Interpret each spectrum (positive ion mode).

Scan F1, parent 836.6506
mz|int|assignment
125.001|307|
184.073|9999|C5H15NO4P+
185.077|3680|
186.078|1206|
834.599|278|
Best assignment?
Formula only (level 4): ion C49H91NO7P+; adduct uncertain. tR 657 s.

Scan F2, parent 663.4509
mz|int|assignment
327.080|872|
383.143|1927|C22H24O4P+
439.205|4323|C26H32O4P+
495.268|9999|C30H40O4P+ (C12H24 lost)
551.331|6142|C34H48O4P+ (C8H16 lost)
607.393|5400|C38H56O4P+ (C4H8 lost)
663.458|5590|precursor
Identity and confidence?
[M+H]+, C42H63O4P, CC(C)(C)c1ccc(OP(=O)(Oc2ccc(C(C)(C)C)cc2C(C)(C)C)Oc2ccc(C(C)(C)C)cc2C(C)(C)C)c(C(C)(C)C)c1, Tris(2,4-di-tert-butylphenyl)phosphate [level 2]. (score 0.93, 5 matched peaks). tR 654 s.

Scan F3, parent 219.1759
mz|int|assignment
79.054|771|C6H7+ (C9H16O lost)
91.055|1501|C7H7+ (C8H16O lost)
93.072|481|C7H9+ (C8H14O lost)
105.071|857|C8H9+ (C7H14O lost)
115.055|834|C9H7+ (C6H16O lost)
117.071|625|C9H9+ (C6H14O lost)
118.088|552|
119.086|1435|C9H11+ (C6H12O lost)
121.066|471|C8H9O+ (C7H14 lost)
121.100|1030|
128.061|756|
129.070|566|
130.079|489|
131.087|742|C10H11+ (C5H12O lost)
133.101|1172|C10H13+ (C5H10O lost)
135.078|498|
145.102|1176|C11H13+ (C4H10O lost)
146.107|458|
161.131|822|
173.095|419|
203.142|6913|C14H19O+ (CH4 lost)
219.174|9999|precursor
Annotation?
Best ion formula, uncertain: C15H23O+. Confidence 0.86. tR 821 s.

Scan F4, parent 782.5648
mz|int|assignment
86.098|87|
146.982|748|C2H5NaO4P+
184.073|99|
467.250|141|
577.518|1417|
599.500|3850|
600.503|135|
723.493|3862|C39H73NaO8P+ (C3H9N lost)
724.498|106|
756.555|133|
782.565|9999|precursor
What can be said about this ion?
The ion is C42H82NNaO8P+. Confidence 0.97. tR 676 s.

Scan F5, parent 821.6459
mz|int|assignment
146.981|125|
184.072|189|
598.599|146|
638.582|4401|
639.444|148|
762.577|4545|C43H82NNaO6P+ (C3H9N lost)
763.151|124|
821.649|9999|precursor
Best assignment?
Ion C46H91N2NaO6P+, likely [M+Na]+ of C46H91N2O6P; structure open. Likely class: Sphingolipids. Confidence 0.97. tR 736 s.

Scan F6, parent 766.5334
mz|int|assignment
86.098|72|
146.982|449|C2H5NaO4P+
184.074|895|
427.219|62|
465.240|103|
561.488|695|
583.471|2854|
707.463|2558|C38H69NaO8P+ (C3H9N lost)
764.138|62|
766.539|9999|precursor
Annotation?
Ion C41H78NNaO8P+, likely [M+Na]+ of C41H78NO8P; structure open. Confidence 0.97. tR 637 s.

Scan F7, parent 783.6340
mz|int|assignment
184.074|8583|C5H15NO4P+
600.509|241|
724.499|338|
765.631|209|
783.636|9999|precursor
Which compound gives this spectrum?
Fragments are those of a sphingomyelin. Mass fits SM 40:3;O2, C45H87N2O6P, as [M+H]+. Only the total of carbons and double bonds is known. tR 682 s.

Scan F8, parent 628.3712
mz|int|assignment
134.060|126|C8H8NO+
136.040|229|C7H6NO2+
248.167|81|C15H22NO2+
341.306|144|
342.310|194|
404.124|1474|C22H18N3O5+
516.249|1904|C30H34N3O5+ (C8H16 lost)
628.375|9999|precursor
What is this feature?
C38H49N3O5, seen as [M+H]+. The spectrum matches Bemotrizinol, CCCCC(CC)COc1ccc(-c2nc(-c3ccc(OC)cc3)nc(-c3ccc(OCC(CC)CCCC)cc3O)n2)c(O)c1 (MSI level 2). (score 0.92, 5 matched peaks). tR 712 s.

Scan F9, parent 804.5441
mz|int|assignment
146.982|281|C2H5NaO4P+
313.270|137|
489.232|103|
599.501|363|
621.483|4345|
745.474|3022|
804.549|9999|precursor
Which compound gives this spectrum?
Ion C44H80NNaO8P+, likely [M+Na]+ of C44H80NO8P; structure open. Confidence 0.94. tR 638 s.

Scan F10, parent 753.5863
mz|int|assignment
570.519|4238|
694.514|5170|C38H74NNaO6P+ (C3H9N lost)
753.586|9999|precursor
What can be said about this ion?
Lipid SM 36:1;O2 (C41H83N2O6P, [M+Na]+); chains and positions are not fixed. Confidence 0.95. tR 688 s.

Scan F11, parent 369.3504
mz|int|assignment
81.071|851|C6H9+
93.072|561|C7H9+
95.087|1106|C7H11+
105.070|987|C8H9+
109.102|1020|C8H13+
119.085|1333|C9H11+
121.102|745|C9H13+
123.119|581|
133.102|1485|C10H13+
135.118|1875|C10H15+
147.117|3508|C11H15+
149.133|975|C11H17+
159.117|620|C12H15+
161.133|3484|C12H17+
175.147|1394|
189.164|647|C14H21+ (C13H24 lost)
215.182|953|C16H23+ (C11H22 lost)
243.211|873|C18H27+ (C9H18 lost)
259.243|651|C19H31+ (C8H14 lost)
273.259|578|C20H33+ (C7H12 lost)
287.274|600|C21H35+ (C6H10 lost)
369.353|9999|precursor
What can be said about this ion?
The ion is C27H45+. Confidence 1.00. tR 650 s.

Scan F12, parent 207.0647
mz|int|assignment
56.945|847|
72.938|821|
91.058|1504|
100.934|1900|
105.073|1362|
107.049|2323|C7H7O+ (C4H4O3 lost)
116.962|1065|
118.043|871|
118.943|899|
121.065|933|C8H9O+ (C3H2O3 lost)
133.028|951|C8H5O2+ (C3H6O2 lost)
135.044|1485|C8H7O2+ (C3H4O2 lost)
136.054|1913|
145.030|993|C9H5O2+ (C2H6O2 lost)
146.036|1417|
148.051|1449|
151.076|5082|C9H11O2+ (C2O2 lost)
163.039|3654|C9H7O3+ (C2H4O lost)
179.068|1839|
191.034|6493|C10H7O4+ (CH4 lost)
192.040|2298|
207.066|9999|precursor
What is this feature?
Ion C11H11O4+, likely [M+H]+ of C11H10O4; structure open. Confidence 0.99. tR 871 s.
Candidates for C11H10O4 [M+H]+, with the chance of each: 0.44 Scoparone, COc1cc2ccc(=O)oc2cc1OC; 0.56 something else

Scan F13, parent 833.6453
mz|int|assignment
610.594|93|
650.586|4321|
774.579|4087|C44H82NNaO6P+ (C3H9N lost)
833.653|9999|precursor
What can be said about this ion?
Lipid SM 42:3;O2 (C47H91N2O6P, [M+Na]+); chains and positions are not fixed. Confidence 0.97. tR 716 s.

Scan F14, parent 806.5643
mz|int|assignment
86.098|58|
146.982|359|C2H5NaO4P+
184.074|536|
465.233|83|
597.488|71|
601.520|597|
623.499|2820|
625.668|65|
747.492|2729|C41H73NaO8P+ (C3H9N lost)
748.456|69|
748.499|61|
806.568|9999|precursor
Annotation?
The ion is C44H82NNaO8P+. Confidence 0.90. tR 649 s.

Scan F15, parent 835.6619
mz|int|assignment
652.600|4052|
653.598|97|
776.592|4699|C44H84NNaO6P+ (C3H9N lost)
777.597|119|
835.667|9999|precursor
Annotation?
Lipid SM 42:2;O2 (C47H93N2O6P, [M+Na]+); chains and positions are not fixed. Confidence 0.93. tR 757 s.

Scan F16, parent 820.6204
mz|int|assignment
184.074|4292|C5H15NO4P+
625.517|178|
649.510|222|
749.510|267|
761.503|123|
773.504|197|
808.583|978|
809.588|256|
820.622|9999|precursor
Annotation?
Level 3: PC O-40:6 | C48H86NO7P | [M+H]+. Sum composition; the individual chains are not resolved. tR 673 s.

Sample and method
Source: Homo sapiens
Acquired on: Q-Tof Premier
Study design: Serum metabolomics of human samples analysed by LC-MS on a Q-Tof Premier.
Method: Q-Tof Premier
Material: serum
Title: serum metabolomics
Keywords: serum, metabolomics
Accession: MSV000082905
